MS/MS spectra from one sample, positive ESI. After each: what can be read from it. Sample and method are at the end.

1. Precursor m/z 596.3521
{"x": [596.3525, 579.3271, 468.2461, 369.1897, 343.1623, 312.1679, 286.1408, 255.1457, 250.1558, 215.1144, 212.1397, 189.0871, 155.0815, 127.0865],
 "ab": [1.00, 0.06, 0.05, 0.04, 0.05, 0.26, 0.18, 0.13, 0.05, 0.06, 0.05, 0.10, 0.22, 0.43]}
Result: C26H46N9O7+; most likely C26H45N9O7 as [M+H]+. No structure assigned. Likely class: Polypeptides. Eluted at 117 s.
Peak formulas, by exact mass: 189.0871 = C7H13N2O4+ | 212.1397 = C10H18N3O2+ | 215.1144 = C8H15N4O3+ | 250.1558 = C13H20N3O2+ | 255.1457 = C11H19N4O3+ | 343.1623 = C14H23N4O6+ | 468.2461 = C21H34N5O7+ | 579.3271 = C26H43N8O7+ (loss of NH3) | 596.3525 = C26H46N9O7+ precursor

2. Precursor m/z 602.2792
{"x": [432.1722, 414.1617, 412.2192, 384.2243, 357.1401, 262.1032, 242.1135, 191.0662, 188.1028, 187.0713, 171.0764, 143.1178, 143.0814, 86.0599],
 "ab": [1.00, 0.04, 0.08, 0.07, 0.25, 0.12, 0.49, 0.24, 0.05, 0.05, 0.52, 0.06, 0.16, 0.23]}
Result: C24H40N7O11+; most likely C24H39N7O11 as [M+H]+. No structure assigned. Eluted at 127 s.
Peak formulas, by exact mass: 86.0599 = C4H8NO+ | 143.0814 = C6H11N2O2+ | 143.1178 = C7H15N2O+ | 171.0764 = C7H11N2O3+ | 187.0713 = C7H11N2O4+ | 188.1028 = C7H14N3O3+ | 191.0662 = C6H11N2O5+ | 242.1135 = C10H16N3O4+ | 262.1032 = C9H16N3O6+ | 414.1617 = C16H24N5O8+ | 432.1722 = C16H26N5O9+

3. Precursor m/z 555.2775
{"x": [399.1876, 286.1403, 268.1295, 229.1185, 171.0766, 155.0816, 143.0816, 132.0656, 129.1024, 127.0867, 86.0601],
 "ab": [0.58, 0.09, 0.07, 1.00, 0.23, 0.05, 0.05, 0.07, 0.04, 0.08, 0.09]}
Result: C24H39N6O9+; most likely C24H38N6O9 as [M+H]+. No structure assigned. Eluted at 109 s.
Structure candidates for C24H38N6O9 [M+H]+, most likely first: CC(C)C(NC(=O)CN)C(=O)N1CC(O)CC1C(=O)NCC(=O)N1CCCC1C(=O)N1CC(O)CC1C(=O)O (in silico) 13% | other 87%
Peak formulas, by exact mass: 86.0601 = C4H8NO+ | 132.0656 = C5H10NO3+ | 143.0816 = C6H11N2O2+ | 171.0766 = C7H11N2O3+ | 229.1185 = C10H17N2O4+ | 268.1295 = C12H18N3O4+ | 286.1403 = C12H20N3O5+ | 399.1876 = C17H27N4O7+

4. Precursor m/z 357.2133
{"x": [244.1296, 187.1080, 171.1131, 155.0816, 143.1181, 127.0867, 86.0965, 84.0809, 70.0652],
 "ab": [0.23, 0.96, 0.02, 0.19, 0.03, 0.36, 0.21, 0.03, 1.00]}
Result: C16H29N4O5+; most likely C16H28N4O5 as [M+H]+. No structure assigned. Likely class: Polypeptides. Eluted at 132 s.
Structure candidates for C16H28N4O5 [M+H]+, most likely first: CCC(C)C(N)C(=O)NCC(=O)N1CCCC1C(=O)NC(C)C(=O)O (in silico) 20% | other 80%
Peak formulas, by exact mass: 70.0652 = C4H8N+ | 86.0965 = C5H12N+ | 187.1080 = C8H15N2O3+ | 244.1296 = C10H18N3O4+

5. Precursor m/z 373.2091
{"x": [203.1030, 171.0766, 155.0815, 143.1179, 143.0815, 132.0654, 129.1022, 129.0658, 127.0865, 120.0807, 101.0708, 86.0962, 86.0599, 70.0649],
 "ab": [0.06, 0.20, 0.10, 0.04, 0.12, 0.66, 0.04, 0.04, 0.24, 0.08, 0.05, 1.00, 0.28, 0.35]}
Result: C16H29N4O6+; most likely C16H28N4O6 as [M+H]+. No structure assigned. Likely class: Polypeptides. Eluted at 129 s.
Peak formulas, by exact mass: 70.0649 = C4H8N+ | 86.0599 = C4H8NO+ | 86.0962 = C5H12N+ | 101.0708 = C4H9N2O+ | 120.0807 = C8H10N+ | 129.0658 = C5H9N2O2+ | 129.1022 = C6H13N2O+ | 132.0654 = C5H10NO3+ | 143.0815 = C6H11N2O2+ | 143.1179 = C7H15N2O+ | 171.0766 = C7H11N2O3+ | 203.1030 = C8H15N2O4+

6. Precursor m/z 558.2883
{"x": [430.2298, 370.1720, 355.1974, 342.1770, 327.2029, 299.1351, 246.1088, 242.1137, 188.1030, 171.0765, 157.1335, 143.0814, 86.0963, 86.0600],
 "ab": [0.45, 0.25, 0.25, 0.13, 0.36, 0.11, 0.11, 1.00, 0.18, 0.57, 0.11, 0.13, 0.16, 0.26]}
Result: C23H40N7O9+; most likely C23H39N7O9 as [M+H]+. No structure assigned. Eluted at 122 s.
Peak formulas, by exact mass: 86.0600 = C4H8NO+ | 86.0963 = C5H12N+ | 143.0814 = C6H11N2O2+ | 157.1335 = C8H17N2O+ | 171.0765 = C7H11N2O3+ | 188.1030 = C7H14N3O3+ | 242.1137 = C10H16N3O4+ | 246.1088 = C9H16N3O5+ | 370.1720 = C15H24N5O6+ | 430.2298 = C18H32N5O7+

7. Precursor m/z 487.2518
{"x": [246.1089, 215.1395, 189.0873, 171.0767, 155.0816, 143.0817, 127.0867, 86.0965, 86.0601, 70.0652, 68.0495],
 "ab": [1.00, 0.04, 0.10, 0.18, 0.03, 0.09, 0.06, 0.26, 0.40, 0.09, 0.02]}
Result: Composition C20H35N6O8+; not identified further. Eluted at 120 s.
Peak formulas, by exact mass: 70.0652 = C4H8N+ | 86.0601 = C4H8NO+ | 86.0965 = C5H12N+ | 143.0817 = C6H11N2O2+ | 171.0767 = C7H11N2O3+ | 189.0873 = C7H13N2O4+ | 215.1395 = C10H19N2O3+ | 246.1089 = C9H16N3O5+

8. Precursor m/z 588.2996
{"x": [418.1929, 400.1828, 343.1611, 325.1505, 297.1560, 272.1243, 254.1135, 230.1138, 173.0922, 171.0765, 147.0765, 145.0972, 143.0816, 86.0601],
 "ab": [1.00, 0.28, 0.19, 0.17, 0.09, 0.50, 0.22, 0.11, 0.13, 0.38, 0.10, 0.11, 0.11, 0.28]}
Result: C24H42N7O10+; most likely C24H41N7O10 as [M+H]+. No structure assigned. Likely class: Polypeptides. Eluted at 129 s.
Peak formulas, by exact mass: 86.0601 = C4H8NO+ | 143.0816 = C6H11N2O2+ | 145.0972 = C6H13N2O2+ | 147.0765 = C5H11N2O3+ | 171.0765 = C7H11N2O3+ | 173.0922 = C7H13N2O3+ | 230.1138 = C9H16N3O4+ | 254.1135 = C11H16N3O4+ | 272.1243 = C11H18N3O5+ | 297.1560 = C13H21N4O4+ | 400.1828 = C16H26N5O7+ | 418.1929 = C16H28N5O8+

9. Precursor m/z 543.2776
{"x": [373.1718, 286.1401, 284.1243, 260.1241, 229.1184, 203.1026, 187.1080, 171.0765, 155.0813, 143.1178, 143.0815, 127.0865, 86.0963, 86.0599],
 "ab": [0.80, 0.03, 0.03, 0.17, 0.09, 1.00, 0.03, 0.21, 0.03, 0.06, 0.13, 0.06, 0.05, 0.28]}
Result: C23H39N6O9+; most likely C23H38N6O9 as [M+H]+. No structure assigned. Eluted at 114 s.
Peak formulas, by exact mass: 86.0599 = C4H8NO+ | 86.0963 = C5H12N+ | 143.0815 = C6H11N2O2+ | 143.1178 = C7H15N2O+ | 171.0765 = C7H11N2O3+ | 203.1026 = C8H15N2O4+ | 229.1184 = C10H17N2O4+ | 260.1241 = C10H18N3O5+ | 373.1718 = C15H25N4O7+

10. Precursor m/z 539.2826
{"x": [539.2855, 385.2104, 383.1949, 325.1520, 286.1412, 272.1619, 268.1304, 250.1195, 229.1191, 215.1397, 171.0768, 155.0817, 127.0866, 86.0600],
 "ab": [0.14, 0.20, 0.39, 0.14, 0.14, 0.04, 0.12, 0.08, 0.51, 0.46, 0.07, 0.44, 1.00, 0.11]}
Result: Composition C24H39N6O8+; not identified further. Another ion of the same compound would help confirm this. Eluted at 133 s.
Peak formulas, by exact mass: 86.0600 = C4H8NO+ | 171.0768 = C7H11N2O3+ | 215.1397 = C10H19N2O3+ | 250.1195 = C12H16N3O3+ | 286.1412 = C14H22O6+• | 383.1949 = C19H29NO7+• | 539.2855 = C24H39N6O8+ precursor

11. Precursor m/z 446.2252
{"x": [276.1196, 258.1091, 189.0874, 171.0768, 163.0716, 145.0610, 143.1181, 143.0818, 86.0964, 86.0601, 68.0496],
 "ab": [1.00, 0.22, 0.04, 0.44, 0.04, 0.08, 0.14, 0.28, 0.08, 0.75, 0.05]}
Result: C18H32N5O8+; most likely C18H31N5O8 as [M+H]+. No structure assigned. Eluted at 111 s.
Structure candidates for C18H31N5O8 [M+H]+, most likely first: CC(C)CC(NC(=O)CN)C(=O)N1CC(O)CC1C(=O)NCC(=O)NC(CO)C(=O)O (in silico) 7% | CCC(C)C(NC(=O)CN)C(=O)N1CC(O)CC1C(=O)NCC(=O)NC(CO)C(=O)O (in silico) 4% | other 89%
Peak formulas, by exact mass: 68.0496 = C4H6N+ | 86.0601 = C4H8NO+ | 86.0964 = C5H12N+ | 143.0818 = C6H11N2O2+ | 143.1181 = C7H15N2O+ | 145.0610 = C5H9N2O3+ | 171.0768 = C7H11N2O3+ | 189.0874 = C7H13N2O4+ | 258.1091 = C10H16N3O5+ | 276.1196 = C10H18N3O6+

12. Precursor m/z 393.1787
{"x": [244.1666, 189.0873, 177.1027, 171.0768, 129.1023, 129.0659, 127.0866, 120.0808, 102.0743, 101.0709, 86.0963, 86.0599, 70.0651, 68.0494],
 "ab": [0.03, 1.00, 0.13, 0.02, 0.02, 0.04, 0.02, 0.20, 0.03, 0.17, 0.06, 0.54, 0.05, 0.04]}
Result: C18H25N4O6+; most likely C18H24N4O6 as [M+H]+. No structure assigned. Likely class: Carboxylic acids and derivatives. Eluted at 128 s.
Structure candidates for C18H24N4O6 [M+H]+, most likely first: NC(Cc1ccccc1)C(=O)NCC(=O)N1CC(O)CC1C(=O)NCC(=O)O (in silico) 19% | NCC(=O)NC(Cc1ccccc1)C(=O)N1CC(O)CC1C(=O)NCC(=O)O (in silico) 3% | other 78%
Peak formulas, by exact mass: 68.0494 = C4H6N+ | 70.0651 = C4H8N+ | 86.0599 = C4H8NO+ | 86.0963 = C5H12N+ | 101.0709 = C4H9N2O+ | 120.0808 = C8H10N+ | 129.0659 = C5H9N2O2+ | 177.1027 = C10H13N2O+ | 189.0873 = C7H13N2O4+

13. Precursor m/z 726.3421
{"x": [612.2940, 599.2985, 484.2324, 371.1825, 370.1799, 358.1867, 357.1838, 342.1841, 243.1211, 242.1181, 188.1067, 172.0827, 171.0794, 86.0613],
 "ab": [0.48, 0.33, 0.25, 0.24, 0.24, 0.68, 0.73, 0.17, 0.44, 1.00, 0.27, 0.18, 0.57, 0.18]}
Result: Best formula C39H44FN7O6 as [M+H]+; not identified further. Eluted at 110 s.
Peak formulas, by exact mass: 188.1067 = C12H14NO+ | 358.1867 = C18H24N5O3+

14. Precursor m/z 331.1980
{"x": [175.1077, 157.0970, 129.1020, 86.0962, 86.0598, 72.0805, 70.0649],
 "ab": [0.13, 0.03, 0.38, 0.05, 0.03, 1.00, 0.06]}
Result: C14H27N4O5+; most likely C14H26N4O5 as [M+H]+. No structure assigned. Eluted at 116 s.
Peak formulas, by exact mass: 70.0649 = C4H8N+ | 72.0805 = C4H10N+ | 86.0962 = C5H12N+ | 129.1020 = C6H13N2O+ | 175.1077 = C7H15N2O3+

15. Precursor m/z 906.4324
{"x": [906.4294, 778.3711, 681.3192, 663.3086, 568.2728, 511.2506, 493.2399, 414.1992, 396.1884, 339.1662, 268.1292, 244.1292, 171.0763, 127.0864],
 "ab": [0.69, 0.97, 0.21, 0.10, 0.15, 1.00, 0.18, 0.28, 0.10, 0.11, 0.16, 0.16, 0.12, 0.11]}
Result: No annotation. Eluted at 125 s.

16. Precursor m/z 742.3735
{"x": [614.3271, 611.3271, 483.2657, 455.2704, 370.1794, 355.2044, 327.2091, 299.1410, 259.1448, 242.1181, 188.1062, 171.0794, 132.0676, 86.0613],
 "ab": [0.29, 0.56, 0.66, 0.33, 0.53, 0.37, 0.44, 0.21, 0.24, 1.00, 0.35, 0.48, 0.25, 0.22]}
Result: Best formula C40H48FN7O6 as [M+H]+; not identified further. Eluted at 132 s.
Peak formulas, by exact mass: 327.2091 = C17H28FN2O3+

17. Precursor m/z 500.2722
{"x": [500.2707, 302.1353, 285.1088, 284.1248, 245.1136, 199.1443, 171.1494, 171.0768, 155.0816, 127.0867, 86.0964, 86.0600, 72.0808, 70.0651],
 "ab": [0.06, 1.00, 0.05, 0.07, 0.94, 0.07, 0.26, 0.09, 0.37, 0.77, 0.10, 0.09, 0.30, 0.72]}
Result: C22H38N5O8+; most likely C22H37N5O8 as [M+H]+. No structure assigned. Likely class: Polypeptides. Eluted at 127 s.
Structure candidates for C22H37N5O8 [M+H]+, most likely first: CC(C)C(N)C(=O)NC(C(=O)NCC(=O)N1CCCC1C(=O)NC(CCC(=O)O)C(=O)O)C(C)C (in silico) 17% | other 83%
Peak formulas, by exact mass: 70.0651 = C4H8N+ | 72.0808 = C4H10N+ | 86.0600 = C4H8NO+ | 86.0964 = C5H12N+ | 171.0768 = C7H11N2O3+ | 171.1494 = C9H19N2O+ | 199.1443 = C10H19N2O2+ | 245.1136 = C10H17N2O5+ | 284.1248 = C12H18N3O5+ | 285.1088 = C12H17N2O6+ | 302.1353 = C12H20N3O6+ | 500.2707 = C22H38N5O8+ precursor

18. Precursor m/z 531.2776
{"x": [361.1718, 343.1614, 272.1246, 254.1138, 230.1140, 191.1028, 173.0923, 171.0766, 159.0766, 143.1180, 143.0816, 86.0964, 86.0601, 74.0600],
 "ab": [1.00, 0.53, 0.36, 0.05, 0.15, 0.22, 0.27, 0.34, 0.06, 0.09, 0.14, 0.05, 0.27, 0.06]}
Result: C22H39N6O9+; most likely C22H38N6O9 as [M+H]+. No structure assigned. Likely class: Carboxylic acids and derivatives. Eluted at 132 s.
Peak formulas, by exact mass: 74.0600 = C3H8NO+ | 86.0601 = C4H8NO+ | 86.0964 = C5H12N+ | 143.0816 = C6H11N2O2+ | 143.1180 = C7H15N2O+ | 159.0766 = C6H11N2O3+ | 171.0766 = C7H11N2O3+ | 173.0923 = C7H13N2O3+ | 191.1028 = C7H15N2O4+ | 230.1140 = C9H16N3O4+ | 254.1138 = C11H16N3O4+ | 272.1246 = C11H18N3O5+ | 343.1614 = C14H23N4O6+ | 361.1718 = C14H25N4O7+

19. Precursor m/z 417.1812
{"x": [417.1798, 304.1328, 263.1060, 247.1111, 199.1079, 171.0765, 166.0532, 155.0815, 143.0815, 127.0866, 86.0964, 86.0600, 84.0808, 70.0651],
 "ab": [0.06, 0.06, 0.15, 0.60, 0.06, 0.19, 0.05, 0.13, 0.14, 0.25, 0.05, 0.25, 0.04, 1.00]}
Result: C17H29N4O6S+; most likely C17H28N4O6S as [M+H]+. No structure assigned. Eluted at 124 s.
Structure candidates for C17H28N4O6S [M+H]+, most likely first: CSCCC(NC(=O)C1CCCN1C(=O)CNC(=O)C1CC(O)CN1)C(=O)O (in silico) 11% | CSCCC(NC(=O)C1CCCN1C(=O)C1CC(O)CN1C(=O)CN)C(=O)O (in silico) 4% | other 85%
Peak formulas, by exact mass: 70.0651 = C4H8N+ | 84.0808 = C5H10N+ | 86.0600 = C4H8NO+ | 86.0964 = C5H12N+ | 143.0815 = C6H11N2O2+ | 166.0532 = C5H12NO3S+ | 171.0765 = C7H11N2O3+ | 199.1079 = C9H15N2O3+ | 247.1111 = C10H19N2O3S+ | 263.1060 = C10H19N2O4S+ | 304.1328 = C12H22N3O4S+ | 417.1798 = C17H29N4O6S+ precursor

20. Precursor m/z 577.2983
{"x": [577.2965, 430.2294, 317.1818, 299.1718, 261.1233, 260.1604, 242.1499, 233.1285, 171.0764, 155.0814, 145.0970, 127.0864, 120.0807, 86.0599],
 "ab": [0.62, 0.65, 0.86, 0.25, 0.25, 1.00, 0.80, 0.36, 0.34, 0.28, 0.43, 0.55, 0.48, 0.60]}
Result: C27H41N6O8+; most likely C27H40N6O8 as [M+H]+. No structure assigned. Likely class: Carboxylic acids and derivatives. Eluted at 113 s.
Peak formulas, by exact mass: 86.0599 = C4H8NO+ | 120.0807 = C8H10N+ | 145.0970 = C6H13N2O2+ | 171.0764 = C7H11N2O3+ | 233.1285 = C13H17N2O2+ | 242.1499 = C11H20N3O3+ | 260.1604 = C11H22N3O4+ | 261.1233 = C14H17N2O3+ | 299.1718 = C13H23N4O4+ | 317.1818 = C13H25N4O5+ | 430.2294 = C18H32N5O7+ | 577.2965 = C27H41N6O8+ precursor

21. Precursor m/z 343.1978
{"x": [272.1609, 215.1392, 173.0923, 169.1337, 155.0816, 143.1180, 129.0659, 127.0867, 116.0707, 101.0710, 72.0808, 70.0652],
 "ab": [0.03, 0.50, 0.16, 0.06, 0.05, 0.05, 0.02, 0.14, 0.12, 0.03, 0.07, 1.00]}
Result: Composition C15H27N4O5+; not identified further. Likely class: Polypeptides. May be an in-source fragment. Eluted at 115 s.
Peak formulas, by exact mass: 70.0652 = C4H8N+ | 72.0808 = C4H10N+ | 116.0707 = C5H10NO2+ | 143.1180 = C7H15N2O+ | 169.1337 = C9H17N2O+ | 173.0923 = C7H13N2O3+ | 215.1392 = C10H19N2O3+

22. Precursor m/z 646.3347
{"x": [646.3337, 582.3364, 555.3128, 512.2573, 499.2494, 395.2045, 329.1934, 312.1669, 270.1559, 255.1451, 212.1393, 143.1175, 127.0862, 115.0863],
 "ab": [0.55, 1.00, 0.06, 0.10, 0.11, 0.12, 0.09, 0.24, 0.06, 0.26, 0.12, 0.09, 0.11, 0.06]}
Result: Not annotated. Eluted at 110 s.

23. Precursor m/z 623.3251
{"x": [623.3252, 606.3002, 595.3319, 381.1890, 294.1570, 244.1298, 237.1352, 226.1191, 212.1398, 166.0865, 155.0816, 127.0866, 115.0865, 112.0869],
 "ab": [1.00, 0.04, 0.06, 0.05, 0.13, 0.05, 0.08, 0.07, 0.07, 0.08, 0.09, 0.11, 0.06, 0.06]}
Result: Composition C26H43N10O8+; not identified further. Likely class: Carboxylic acids and derivatives. Eluted at 115 s.
Peak formulas, by exact mass: 112.0869 = C5H10N3+ | 115.0865 = C5H11N2O+ | 166.0865 = C9H12NO2+ | 212.1398 = C10H18N3O2+ | 226.1191 = C10H16N3O3+ | 237.1352 = C11H17N4O2+ | 294.1570 = C13H20N5O3+ | 381.1890 = C16H25N6O5+ | 595.3319 = C25H43N10O7+ (loss of CO) | 606.3002 = C26H40N9O8+ (loss of NH3) | 623.3252 = C26H43N10O8+ precursor

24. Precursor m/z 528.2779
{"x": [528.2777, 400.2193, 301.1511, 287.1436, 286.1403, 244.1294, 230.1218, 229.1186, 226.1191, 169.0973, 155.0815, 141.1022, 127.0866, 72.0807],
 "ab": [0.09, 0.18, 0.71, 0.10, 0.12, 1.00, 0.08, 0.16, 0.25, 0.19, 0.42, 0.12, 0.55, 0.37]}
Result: C22H38N7O8+; most likely C22H37N7O8 as [M+H]+. No structure assigned. Eluted at 119 s.
Peak formulas, by exact mass: 72.0807 = C4H10N+ | 141.1022 = C7H13N2O+ | 169.0973 = C8H13N2O2+ | 226.1191 = C10H16N3O3+ | 229.1186 = C10H17N2O4+ | 244.1294 = C10H18N3O4+ | 301.1511 = C12H21N4O5+ | 400.2193 = C17H30N5O6+ | 528.2777 = C22H38N7O8+ precursor

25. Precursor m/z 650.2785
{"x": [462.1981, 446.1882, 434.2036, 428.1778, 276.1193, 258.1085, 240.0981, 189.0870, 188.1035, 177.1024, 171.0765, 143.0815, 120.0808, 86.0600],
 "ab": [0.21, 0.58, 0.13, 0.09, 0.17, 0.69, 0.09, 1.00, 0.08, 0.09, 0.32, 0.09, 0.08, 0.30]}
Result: C28H40N7O11+; most likely C28H39N7O11 as [M+H]+. No structure assigned. Likely class: Carboxylic acids and derivatives. Eluted at 132 s.
Peak formulas, by exact mass: 86.0600 = C4H8NO+ | 120.0808 = C8H10N+ | 143.0815 = C6H11N2O2+ | 171.0765 = C7H11N2O3+ | 177.1024 = C10H13N2O+ | 188.1035 = C7H14N3O3+ | 189.0870 = C7H13N2O4+ | 240.0981 = C10H14N3O4+ | 258.1085 = C10H16N3O5+ | 428.1778 = C17H26N5O8+ | 446.1882 = C17H28N5O9+

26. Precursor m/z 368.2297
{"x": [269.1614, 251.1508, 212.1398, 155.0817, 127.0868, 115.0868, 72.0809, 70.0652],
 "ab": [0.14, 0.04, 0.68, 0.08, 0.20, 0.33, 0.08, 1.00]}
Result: C17H30N5O4+; most likely C17H29N5O4 as [M+H]+. No structure assigned. Likely class: Polypeptides. Eluted at 110 s.
Structure candidates for C17H29N5O4 [M+H]+, most likely first: CC(C)C(N)C(=O)NCC(=O)N1CCCC1C(=O)N1CCCC1C(N)=O (in silico) 17% | other 83%
Peak formulas, by exact mass: 70.0652 = C4H8N+ | 72.0809 = C4H10N+ | 115.0868 = C5H11N2O+ | 212.1398 = C10H18N3O2+ | 269.1614 = C12H21N4O3+ (loss of C5H9NO)

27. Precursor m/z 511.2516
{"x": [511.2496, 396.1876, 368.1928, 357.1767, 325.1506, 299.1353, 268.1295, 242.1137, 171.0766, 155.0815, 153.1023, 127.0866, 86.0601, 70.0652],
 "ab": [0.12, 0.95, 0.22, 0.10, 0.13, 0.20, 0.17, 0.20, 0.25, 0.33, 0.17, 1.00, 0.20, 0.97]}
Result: C22H35N6O8+; most likely C22H34N6O8 as [M+H]+. No structure assigned. Likely class: Polypeptides. Eluted at 109 s.
Peak formulas, by exact mass: 70.0652 = C4H8N+ | 86.0601 = C4H8NO+ | 153.1023 = C8H13N2O+ | 171.0766 = C7H11N2O3+ | 242.1137 = C10H16N3O4+ | 268.1295 = C12H18N3O4+ | 299.1353 = C12H19N4O5+ | 325.1506 = C14H21N4O5+ | 357.1767 = C15H25N4O6+ | 368.1928 = C16H26N5O5+ | 396.1876 = C17H26N5O6+ | 511.2496 = C22H35N6O8+ precursor

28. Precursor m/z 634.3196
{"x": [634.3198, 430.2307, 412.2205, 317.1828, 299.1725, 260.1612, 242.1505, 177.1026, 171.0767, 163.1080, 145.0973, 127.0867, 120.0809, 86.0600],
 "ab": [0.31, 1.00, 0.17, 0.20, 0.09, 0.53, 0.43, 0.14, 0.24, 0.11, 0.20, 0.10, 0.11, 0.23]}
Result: C29H44N7O9+; most likely C29H43N7O9 as [M+H]+. No structure assigned. Likely class: Carboxylic acids and derivatives. Eluted at 115 s.
Peak formulas, by exact mass: 86.0600 = C4H8NO+ | 120.0809 = C8H10N+ | 145.0973 = C6H13N2O2+ | 163.1080 = C6H15N2O3+ | 171.0767 = C7H11N2O3+ | 177.1026 = C10H13N2O+ | 242.1505 = C11H20N3O3+ | 299.1725 = C13H23N4O4+ | 317.1828 = C13H25N4O5+ | 430.2307 = C18H32N5O7+ | 634.3198 = C29H44N7O9+ precursor

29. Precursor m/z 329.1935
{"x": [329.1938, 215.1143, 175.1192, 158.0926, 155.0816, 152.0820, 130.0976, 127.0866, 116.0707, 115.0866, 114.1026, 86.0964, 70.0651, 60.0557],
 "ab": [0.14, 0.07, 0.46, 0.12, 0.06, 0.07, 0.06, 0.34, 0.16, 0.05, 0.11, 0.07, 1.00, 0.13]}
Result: Level 3: related to the [M+H]+ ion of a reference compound, CCC(C)C(N)C(=O)N1CCCC1C(=O)NC(CCCN=C(N)N)C(=O)O, with -C4H8 (-56.0626 Da). Likely C13H24N6O4, observed as [M+H]+. Treat the relationship as a lead only. Eluted at 114 s.
Peak formulas, by exact mass: 70.0651 = C4H8N+ | 86.0964 = C5H12N+ | 114.1026 = C5H12N3+ | 115.0866 = C5H11N2O+ | 116.0707 = C5H10NO2+ | 130.0976 = C5H12N3O+ | 158.0926 = C6H12N3O2+ | 175.1192 = C6H15N4O2+ | 329.1938 = C13H25N6O4+ precursor

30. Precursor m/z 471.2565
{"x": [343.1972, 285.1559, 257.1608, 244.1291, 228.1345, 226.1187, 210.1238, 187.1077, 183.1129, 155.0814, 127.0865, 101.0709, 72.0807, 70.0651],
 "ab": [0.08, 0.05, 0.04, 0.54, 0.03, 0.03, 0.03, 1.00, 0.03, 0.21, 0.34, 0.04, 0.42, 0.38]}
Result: C20H35N6O7+; most likely C20H34N6O7 as [M+H]+. No structure assigned. Likely class: Polypeptides. Eluted at 122 s.
Peak formulas, by exact mass: 70.0651 = C4H8N+ | 72.0807 = C4H10N+ | 187.1077 = C8H15N2O3+ | 244.1291 = C10H18N3O4+ | 285.1559 = C12H21N4O4+ | 343.1972 = C15H27N4O5+

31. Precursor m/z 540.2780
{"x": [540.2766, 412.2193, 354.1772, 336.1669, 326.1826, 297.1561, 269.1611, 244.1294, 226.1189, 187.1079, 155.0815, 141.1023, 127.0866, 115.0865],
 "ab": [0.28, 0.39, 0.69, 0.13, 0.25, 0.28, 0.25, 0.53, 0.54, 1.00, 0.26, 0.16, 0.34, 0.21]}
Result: C23H38N7O8+; most likely C23H37N7O8 as [M+H]+. No structure assigned. Likely class: Polypeptides. Eluted at 109 s.
Peak formulas, by exact mass: 115.0865 = C5H11N2O+ | 141.1023 = C7H13N2O+ | 187.1079 = C8H15N2O3+ | 226.1189 = C10H16N3O3+ | 244.1294 = C10H18N3O4+ | 269.1611 = C12H21N4O3+ | 297.1561 = C13H21N4O4+ | 354.1772 = C15H24N5O5+ | 412.2193 = C18H30N5O6+ | 540.2766 = C23H38N7O8+ precursor

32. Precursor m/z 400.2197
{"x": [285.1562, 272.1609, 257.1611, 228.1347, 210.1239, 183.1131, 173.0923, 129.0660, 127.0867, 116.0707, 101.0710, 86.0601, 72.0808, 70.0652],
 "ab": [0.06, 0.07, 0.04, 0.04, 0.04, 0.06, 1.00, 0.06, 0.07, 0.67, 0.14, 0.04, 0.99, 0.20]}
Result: C17H30N5O6+; most likely C17H29N5O6 as [M+H]+. No structure assigned. Likely class: Polypeptides. Eluted at 119 s.
Peak formulas, by exact mass: 70.0652 = C4H8N+ | 72.0808 = C4H10N+ | 86.0601 = C4H8NO+ | 101.0710 = C4H9N2O+ | 116.0707 = C5H10NO2+ | 129.0660 = C5H9N2O2+ | 173.0923 = C7H13N2O3+ | 183.1131 = C9H15N2O2+ | 272.1609 = C12H22N3O4+ | 285.1562 = C12H21N4O4+

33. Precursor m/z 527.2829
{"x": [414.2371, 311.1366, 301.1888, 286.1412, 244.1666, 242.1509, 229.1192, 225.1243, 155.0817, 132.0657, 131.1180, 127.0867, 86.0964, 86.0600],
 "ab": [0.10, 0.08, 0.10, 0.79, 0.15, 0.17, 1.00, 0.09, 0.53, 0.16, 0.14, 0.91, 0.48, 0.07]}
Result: C23H39N6O8+; most likely C23H38N6O8 as [M+H]+. No structure assigned. Likely class: Polypeptides. Eluted at 116 s.
Structure candidates for C23H38N6O8 [M+H]+, most likely first: CC(C)CC(NC(=O)CN)C(=O)NC(C)C(=O)NCC(=O)N1CCCC1C(=O)N1C(O)CCC1C(=O)O 9% | CC(C)CC(NC(=O)CN)C(=O)NC(C)C(=O)NCC(=O)N1CCCC1C(=O)N1CC(O)CC1C(=O)O (in silico) 5% | other 86%
Peak formulas, by exact mass: 86.0600 = C4H8NO+ | 86.0964 = C5H12N+ | 131.1180 = C6H15N2O+ | 132.0657 = C5H10NO3+ | 225.1243 = C11H17N2O3+ | 242.1509 = C11H20N3O3+ | 244.1666 = C11H22N3O3+ | 286.1412 = C14H22O6+•

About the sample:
Organism: Burkholderia
Mass spectrometer: Orbitrap ID-X
Run details: medium: 2S4G; method: Orbitrap ID-X LC-MS/MS; extract: XAD resin
Study: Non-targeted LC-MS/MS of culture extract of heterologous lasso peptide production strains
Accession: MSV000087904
